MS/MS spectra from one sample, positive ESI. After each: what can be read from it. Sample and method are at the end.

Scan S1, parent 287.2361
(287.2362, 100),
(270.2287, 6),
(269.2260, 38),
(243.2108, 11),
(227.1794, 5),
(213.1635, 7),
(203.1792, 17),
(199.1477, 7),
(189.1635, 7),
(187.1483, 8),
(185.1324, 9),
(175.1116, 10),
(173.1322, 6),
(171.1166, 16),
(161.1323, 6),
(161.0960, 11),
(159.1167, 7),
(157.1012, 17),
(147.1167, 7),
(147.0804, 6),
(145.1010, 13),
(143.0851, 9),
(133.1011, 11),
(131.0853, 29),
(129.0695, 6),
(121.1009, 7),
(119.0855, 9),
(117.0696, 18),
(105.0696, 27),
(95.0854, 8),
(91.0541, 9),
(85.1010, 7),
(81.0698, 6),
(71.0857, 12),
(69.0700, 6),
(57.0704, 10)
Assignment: Composition C20H31O+; not identified further. Estimated probability 1.00. Observed at 7.3 min.
Fragment ions: 57.0704: C4H9+; 69.0700: C5H9+; 71.0857: C5H11+; 81.0698: C6H9+; 85.1010: C6H13+; 91.0541: C7H7+; 95.0854: C7H11+; 105.0696: C8H9+; 117.0696: C9H9+; 119.0855: C9H11+; 121.1009: C9H13+; 129.0695: C10H9+; 131.0853: C10H11+; 133.1011: C10H13+; 143.0851: C11H11+; 145.1010: C11H13+; 147.0804: C10H11O+; 147.1167: C11H15+; 157.1012: C12H13+; 159.1167: C12H15+; 161.0960: C11H13O+; 161.1323: C12H17+; 171.1166: C13H15+; 173.1322: C13H17+; 175.1116: C12H15O+; 185.1324: C14H17+; 187.1483: C14H19+; 189.1635: C14H21+; 199.1477: C15H19+; 203.1792: C15H23+; 213.1635: C16H21+; 227.1794: C17H23+; 243.2108: C18H27+; 269.2260: C20H29+; 287.2362: C20H31O+ (precursor)

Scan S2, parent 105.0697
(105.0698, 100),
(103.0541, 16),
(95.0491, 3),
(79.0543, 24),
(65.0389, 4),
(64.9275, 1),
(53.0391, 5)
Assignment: Composition C8H9+; not identified further. Estimated probability 1.00. Observed at 7.3 min.
Fragment ions: 53.0391: C4H5+; 65.0389: C5H5+; 79.0543: C6H7+; 105.0698: C8H9+ (precursor)

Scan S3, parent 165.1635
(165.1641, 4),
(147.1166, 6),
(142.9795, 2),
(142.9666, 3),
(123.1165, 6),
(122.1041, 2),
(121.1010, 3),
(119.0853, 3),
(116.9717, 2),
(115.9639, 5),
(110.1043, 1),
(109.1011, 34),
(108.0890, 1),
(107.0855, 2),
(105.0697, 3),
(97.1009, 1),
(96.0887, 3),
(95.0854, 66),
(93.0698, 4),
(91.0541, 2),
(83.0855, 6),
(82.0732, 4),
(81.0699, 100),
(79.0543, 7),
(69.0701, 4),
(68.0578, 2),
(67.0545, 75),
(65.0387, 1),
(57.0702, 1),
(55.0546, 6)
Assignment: Composition C12H21+; not identified further. Estimated probability 1.00. Observed at 7.3 min.
Candidates for C12H22O [M+H-H2O]+, with the chance of each: Geosmin, CC1CCCC2(C)CCCCC12O (0.06); dodeca-3,5-dien-2-ol, CCCCCCC=CC=CC(C)O (0.06); CCC=CC=CC(O)CCCCC (in silico) (0.03); none of these (0.85)
Fragment ions: 55.0546: C4H7+; 67.0545: C5H7+; 69.0701: C5H9+; 79.0543: C6H7+; 81.0699: C6H9+; 83.0855: C6H11+; 95.0854: C7H11+; 109.1011: C8H13+; 123.1165: C9H15+; 165.1641: C12H21+ (precursor)

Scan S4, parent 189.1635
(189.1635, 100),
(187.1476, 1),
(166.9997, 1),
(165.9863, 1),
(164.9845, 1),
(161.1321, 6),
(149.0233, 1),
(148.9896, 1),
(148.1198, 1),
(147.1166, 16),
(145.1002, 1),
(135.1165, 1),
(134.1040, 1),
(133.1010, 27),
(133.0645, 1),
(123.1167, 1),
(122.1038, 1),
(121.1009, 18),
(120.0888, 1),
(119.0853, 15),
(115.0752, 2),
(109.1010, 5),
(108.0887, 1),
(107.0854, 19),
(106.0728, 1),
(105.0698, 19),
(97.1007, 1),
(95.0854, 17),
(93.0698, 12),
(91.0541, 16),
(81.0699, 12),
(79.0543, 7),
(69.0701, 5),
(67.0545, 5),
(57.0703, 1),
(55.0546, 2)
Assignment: Composition C14H21+; not identified further. Estimated probability 1.00. Observed at 7.3 min.
Fragment ions: 55.0546: C4H7+; 67.0545: C5H7+; 69.0701: C5H9+; 79.0543: C6H7+; 81.0699: C6H9+; 91.0541: C7H7+; 93.0698: C7H9+; 95.0854: C7H11+; 105.0698: C8H9+; 107.0854: C8H11+; 109.1010: C8H13+; 119.0853: C9H11+; 121.1009: C9H13+; 133.1010: C10H13+; 135.1165: C10H15+; 147.1166: C11H15+; 161.1321: C12H17+; 189.1635: C14H21+ (precursor)

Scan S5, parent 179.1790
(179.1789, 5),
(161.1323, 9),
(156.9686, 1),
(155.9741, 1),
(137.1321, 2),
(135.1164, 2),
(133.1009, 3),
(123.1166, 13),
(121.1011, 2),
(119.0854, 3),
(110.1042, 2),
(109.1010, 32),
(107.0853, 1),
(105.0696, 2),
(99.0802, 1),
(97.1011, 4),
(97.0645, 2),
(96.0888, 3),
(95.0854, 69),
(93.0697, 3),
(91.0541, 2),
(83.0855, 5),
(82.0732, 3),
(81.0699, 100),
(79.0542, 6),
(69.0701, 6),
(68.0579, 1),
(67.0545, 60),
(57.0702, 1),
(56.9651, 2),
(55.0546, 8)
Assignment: Composition C13H23+; not identified further. Estimated probability 1.00. Observed at 7.3 min.
Fragment ions: 55.0546: C4H7+; 67.0545: C5H7+; 69.0701: C5H9+; 79.0542: C6H7+; 81.0699: C6H9+; 83.0855: C6H11+; 95.0854: C7H11+; 97.1011: C7H13+; 109.1010: C8H13+; 123.1166: C9H15+; 179.1789: C13H23+ (precursor)

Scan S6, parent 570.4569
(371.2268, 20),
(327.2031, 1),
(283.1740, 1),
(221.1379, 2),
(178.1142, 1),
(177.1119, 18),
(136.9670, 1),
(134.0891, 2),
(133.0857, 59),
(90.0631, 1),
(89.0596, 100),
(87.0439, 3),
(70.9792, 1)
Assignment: Ion C29H64NO9+, likely [M+NH4]+ of C29H60O9; structure open. Likely class: Organooxygen compounds. Estimated probability 0.96. Observed at 7.3 min.
Candidates for C29H60O9 [M+NH4]+, with the chance of each: CCCCCCCCCCCC(C)OCCOCCOCCOCCOCCOCCOCCOCCO (0.26); CCCCCCCCCCCCCOCCOCCOCCOCCOCCOCCOCCOCCO (0.14); CCCCCCCCCCC(CC)OCCOCCOCCOCCOCCOCCOCCOCCO (in silico) (0.04); CCCCCCC(CCCCCC)OCCOCCOCCOCCOCCOCCOCCOCCO (in silico) (0.03); none of these (0.53)
Fragment ions: 89.0596: C4H9O2+; 133.0857: C6H13O3+; 177.1119: C8H17O4+; 371.2268: C16H35O9+

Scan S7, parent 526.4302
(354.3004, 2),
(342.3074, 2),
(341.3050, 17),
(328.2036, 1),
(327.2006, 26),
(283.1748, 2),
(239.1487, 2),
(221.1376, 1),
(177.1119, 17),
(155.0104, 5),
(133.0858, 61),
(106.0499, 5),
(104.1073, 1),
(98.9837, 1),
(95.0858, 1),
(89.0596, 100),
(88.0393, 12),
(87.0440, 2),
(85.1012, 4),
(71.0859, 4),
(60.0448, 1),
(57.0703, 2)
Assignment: Ion C27H60NO8+, likely [M+NH4]+ of C27H56O8; structure open. Likely class: Organooxygen compounds. Estimated probability 0.97. Observed at 7.3 min.
Candidates for C27H56O8 [M+NH4]+, with the chance of each: CCCCCCCCCCCCCOCCOCCOCCOCCOCCOCCOCCO (0.19); CCCCCCCCCCCC(C)OCCOCCOCCOCCOCCOCCOCCO (in silico) (0.10); none of these (0.71)
Fragment ions: 327.2006: C14H31O8+

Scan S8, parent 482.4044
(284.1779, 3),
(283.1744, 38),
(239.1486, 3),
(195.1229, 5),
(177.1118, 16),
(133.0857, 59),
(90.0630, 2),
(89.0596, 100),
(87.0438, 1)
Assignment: Ion C25H56NO7+, likely [M+NH4]+ of C25H52O7; structure open. Likely class: Organooxygen compounds. Estimated probability 0.93. Observed at 7.3 min.
Candidates for C25H52O7 [M+NH4]+, with the chance of each: CCCCCCCCCCCCCOCCOCCOCCOCCOCCOCCO (0.28); CCCCCCCCCCCC(C)OCCOCCOCCOCCOCCOCCO (in silico) (0.06); none of these (0.66)
Fragment ions: 195.1229: C8H19O5+; 283.1744: C12H27O7+

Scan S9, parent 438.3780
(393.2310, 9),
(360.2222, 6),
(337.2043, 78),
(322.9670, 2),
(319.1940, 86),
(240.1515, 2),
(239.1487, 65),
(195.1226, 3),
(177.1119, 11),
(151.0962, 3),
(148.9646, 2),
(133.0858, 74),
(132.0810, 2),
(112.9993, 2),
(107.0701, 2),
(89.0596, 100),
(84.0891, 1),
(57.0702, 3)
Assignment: Ion C23H52NO6+, likely [M+NH4]+ of C23H48O6; structure open. Likely class: Organooxygen compounds. Estimated probability 0.97. Observed at 7.4 min.
Candidates for C23H48O6 [M+NH4]+, with the chance of each: 2-[2-[2-[2-(2-tridecoxyethoxy)ethoxy]ethoxy]ethoxy]ethanol, CCCCCCCCCCCCCOCCOCCOCCOCCOCCO (0.14); CCCCCCCCCCCC(C)OCCOCCOCCOCCOCCO (in silico) (0.09); CCCCCCCC(CCCCC)OCCOCCOCCOCCOCCO (0.03); none of these (0.74)
Fragment ions: 239.1487: C10H23O6+

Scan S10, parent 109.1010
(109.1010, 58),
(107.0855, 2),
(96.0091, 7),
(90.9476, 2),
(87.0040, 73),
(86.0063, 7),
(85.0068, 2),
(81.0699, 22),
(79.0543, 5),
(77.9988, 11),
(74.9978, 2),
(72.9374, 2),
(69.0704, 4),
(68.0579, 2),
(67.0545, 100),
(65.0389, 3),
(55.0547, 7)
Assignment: Composition C8H13+; not identified further. Estimated probability 1.00. Observed at 7.4 min.
Fragment ions: 55.0547: C4H7+; 67.0545: C5H7+; 79.0543: C6H7+; 81.0699: C6H9+; 109.1010: C8H13+ (precursor)

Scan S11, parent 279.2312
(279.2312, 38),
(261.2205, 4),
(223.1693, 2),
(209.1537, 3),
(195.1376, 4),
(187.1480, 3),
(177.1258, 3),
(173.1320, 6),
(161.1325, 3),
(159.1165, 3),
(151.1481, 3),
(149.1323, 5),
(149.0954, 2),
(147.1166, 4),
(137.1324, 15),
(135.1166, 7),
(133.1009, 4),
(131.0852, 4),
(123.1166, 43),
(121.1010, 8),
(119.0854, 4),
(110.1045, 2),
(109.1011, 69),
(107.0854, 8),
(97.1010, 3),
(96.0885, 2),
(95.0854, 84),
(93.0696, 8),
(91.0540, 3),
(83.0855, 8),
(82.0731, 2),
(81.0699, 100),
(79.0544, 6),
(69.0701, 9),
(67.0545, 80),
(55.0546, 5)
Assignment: Composition C18H31O2+; not identified further. Estimated probability 1.00. Observed at 7.4 min.
Fragment ions: 55.0546: C4H7+; 67.0545: C5H7+; 69.0701: C5H9+; 79.0544: C6H7+; 81.0699: C6H9+; 83.0855: C6H11+; 93.0696: C7H9+; 95.0854: C7H11+; 107.0854: C8H11+; 109.1011: C8H13+; 121.1010: C9H13+; 123.1166: C9H15+; 135.1166: C10H15+; 137.1324: C10H17+; 149.1323: C11H17+; 279.2312: C18H31O2+ (precursor)

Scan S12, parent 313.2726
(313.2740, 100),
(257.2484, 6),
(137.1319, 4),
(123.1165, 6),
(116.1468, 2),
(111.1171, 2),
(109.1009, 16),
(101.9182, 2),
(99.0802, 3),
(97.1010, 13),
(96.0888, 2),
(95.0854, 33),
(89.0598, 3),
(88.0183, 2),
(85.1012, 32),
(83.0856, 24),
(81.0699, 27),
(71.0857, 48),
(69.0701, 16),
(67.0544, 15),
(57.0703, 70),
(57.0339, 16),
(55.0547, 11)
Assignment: Composition C19H37O3+; not identified further. Likely class: Glycerolipids. Estimated probability 1.00. Observed at 7.5 min.
Fragment ions: 55.0547: C4H7+; 57.0339: C3H5O+; 57.0703: C4H9+; 67.0544: C5H7+; 69.0701: C5H9+; 71.0857: C5H11+; 81.0699: C6H9+; 83.0856: C6H11+; 85.1012: C6H13+; 95.0854: C7H11+; 97.1010: C7H13+; 109.1009: C8H13+; 123.1165: C9H15+; 137.1319: C10H17+; 313.2740: C19H37O3+ (precursor)

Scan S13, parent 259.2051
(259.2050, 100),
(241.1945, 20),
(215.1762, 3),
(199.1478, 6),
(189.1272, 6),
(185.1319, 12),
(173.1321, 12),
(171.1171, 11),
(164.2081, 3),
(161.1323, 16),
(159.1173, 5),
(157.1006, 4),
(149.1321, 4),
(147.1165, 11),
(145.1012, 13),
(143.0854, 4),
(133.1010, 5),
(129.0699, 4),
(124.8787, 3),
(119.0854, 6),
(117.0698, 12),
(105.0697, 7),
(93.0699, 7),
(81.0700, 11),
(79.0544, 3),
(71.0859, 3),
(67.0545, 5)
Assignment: Composition C18H27O+; not identified further. Likely class: Fatty Acyls. Estimated probability 1.00. Observed at 7.5 min.
Fragment ions: 67.0545: C5H7+; 71.0859: C5H11+; 79.0544: C6H7+; 81.0700: C6H9+; 93.0699: C7H9+; 105.0697: C8H9+; 117.0698: C9H9+; 119.0854: C9H11+; 129.0699: C10H9+; 133.1010: C10H13+; 143.0854: C11H11+; 145.1012: C11H13+; 147.1165: C11H15+; 149.1321: C11H17+; 157.1006: C12H13+; 159.1173: C12H15+; 161.1323: C12H17+; 171.1171: C13H15+; 173.1321: C13H17+; 185.1319: C14H17+; 189.1272: C13H17O+; 199.1478: C15H19+; 241.1945: C18H25+; 259.2050: C18H27O+ (precursor)

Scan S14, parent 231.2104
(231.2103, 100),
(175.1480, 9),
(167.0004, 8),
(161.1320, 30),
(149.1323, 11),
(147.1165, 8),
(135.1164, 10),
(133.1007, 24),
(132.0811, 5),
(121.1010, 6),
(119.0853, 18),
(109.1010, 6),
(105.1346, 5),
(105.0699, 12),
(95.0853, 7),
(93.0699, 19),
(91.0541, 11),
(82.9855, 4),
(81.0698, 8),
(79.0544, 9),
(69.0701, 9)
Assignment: Composition C17H27+; not identified further. Estimated probability 1.00. Observed at 7.5 min.
Fragment ions: 69.0701: C5H9+; 79.0544: C6H7+; 81.0698: C6H9+; 91.0541: C7H7+; 93.0699: C7H9+; 95.0853: C7H11+; 105.0699: C8H9+; 109.1010: C8H13+; 119.0853: C9H11+; 121.1010: C9H13+; 133.1007: C10H13+; 135.1164: C10H15+; 147.1165: C11H15+; 149.1323: C11H17+; 161.1320: C12H17+; 175.1480: C13H19+; 231.2103: C17H27+ (precursor)

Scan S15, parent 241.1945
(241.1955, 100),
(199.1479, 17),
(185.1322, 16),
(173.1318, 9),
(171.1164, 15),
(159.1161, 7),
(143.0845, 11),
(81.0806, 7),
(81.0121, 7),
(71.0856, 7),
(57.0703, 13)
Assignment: Composition C18H25+; not identified further. Estimated probability 0.95. Observed at 7.5 min.
Candidates, with the chance of each: C=CC(C)(O)c1ccc2c(c1)C(C)(C)CCC2(C)C as [M+H-H2O]+ (0.08); CC1CC=CC23CC=CC4CCCC(C=CC12)C43 as [M+H]+ (0.04); CC(C)c1ccc2c(c1)CCC1C(O)CCCC21C as [M+H-H2O]+ (0.03); none of these (0.85)
Fragment ions: 57.0703: C4H9+; 71.0856: C5H11+; 143.0845: C11H11+; 159.1161: C12H15+; 171.1164: C13H15+; 173.1318: C13H17+; 185.1322: C14H17+; 199.1479: C15H19+; 241.1955: C18H25+ (precursor)

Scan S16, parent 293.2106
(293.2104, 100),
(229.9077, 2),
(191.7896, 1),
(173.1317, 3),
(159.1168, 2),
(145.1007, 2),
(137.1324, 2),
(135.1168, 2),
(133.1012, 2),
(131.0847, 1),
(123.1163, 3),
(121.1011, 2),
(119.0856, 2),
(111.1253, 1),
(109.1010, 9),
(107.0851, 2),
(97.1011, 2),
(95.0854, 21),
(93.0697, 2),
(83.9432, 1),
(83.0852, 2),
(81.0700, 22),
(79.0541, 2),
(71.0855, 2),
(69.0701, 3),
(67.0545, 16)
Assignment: Composition C18H29O3+; not identified further. Estimated probability 0.97. Observed at 7.6 min.
Fragment ions: 67.0545: C5H7+; 69.0701: C5H9+; 71.0855: C5H11+; 79.0541: C6H7+; 81.0700: C6H9+; 83.0852: C6H11+; 93.0697: C7H9+; 95.0854: C7H11+; 97.1011: C7H13+; 107.0851: C8H11+; 109.1010: C8H13+; 119.0856: C9H11+; 121.1011: C9H13+; 123.1163: C9H15+; 131.0847: C10H11+; 133.1012: C10H13+; 135.1168: C10H15+; 137.1324: C10H17+; 145.1007: C11H13+; 159.1168: C12H15+; 173.1317: C13H17+; 293.2104: C18H29O3+ (precursor)

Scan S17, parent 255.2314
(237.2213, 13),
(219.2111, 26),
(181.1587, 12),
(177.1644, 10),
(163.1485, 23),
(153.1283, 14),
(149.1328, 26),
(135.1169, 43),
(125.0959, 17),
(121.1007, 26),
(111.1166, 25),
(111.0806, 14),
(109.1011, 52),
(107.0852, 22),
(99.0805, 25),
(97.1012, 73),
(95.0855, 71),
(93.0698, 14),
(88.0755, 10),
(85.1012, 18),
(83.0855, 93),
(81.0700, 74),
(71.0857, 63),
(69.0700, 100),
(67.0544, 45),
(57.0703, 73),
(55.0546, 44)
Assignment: Composition C16H31O2+; not identified further. Likely class: Fatty Acyls. Estimated probability 1.00. Observed at 7.6 min.
Fragment ions: 55.0546: C4H7+; 57.0703: C4H9+; 67.0544: C5H7+; 69.0700: C5H9+; 71.0857: C5H11+; 81.0700: C6H9+; 83.0855: C6H11+; 85.1012: C6H13+; 93.0698: C7H9+; 95.0855: C7H11+; 97.1012: C7H13+; 99.0805: C6H11O+; 107.0852: C8H11+; 109.1011: C8H13+; 111.0806: C7H11O+; 111.1166: C8H15+; 121.1007: C9H13+; 125.0959: C8H13O+; 135.1169: C10H15+; 177.1644: C13H21+; 181.1587: C12H21O+; 219.2111: C16H27+; 237.2213: C16H29O+

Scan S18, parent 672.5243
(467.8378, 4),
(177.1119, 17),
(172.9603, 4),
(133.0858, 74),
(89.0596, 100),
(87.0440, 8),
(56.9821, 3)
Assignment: Ion C34H74NO11+, likely [M+NH4]+ of C34H70O11; structure open. Likely class: Organooxygen compounds. Estimated probability 0.90. Observed at 7.6 min.
Candidates for C34H70O11 [M+NH4]+, with the chance of each: CCCCCCCCCCCCCCOCCOCCOCCOCCOCCOCCOCCOCCOCCOCCO (0.28); CCCCCCCCCCCCC(C)OCCOCCOCCOCCOCCOCCOCCOCCOCCOCCO (in silico) (0.05); none of these (0.67)
Fragment ions: 87.0440: C4H7O2+; 89.0596: C4H9O2+; 133.0858: C6H13O3+; 177.1119: C8H17O4+

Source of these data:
Organism: Mus musculus
MS platform: Q Exactive
Sample: extract: methanol-water (1:1); material: adrenal gland; sex: female; method: C18 reverse phase, positive ESI, Q Exactive
Data set: ABX 3D Mouse Plates 17-21
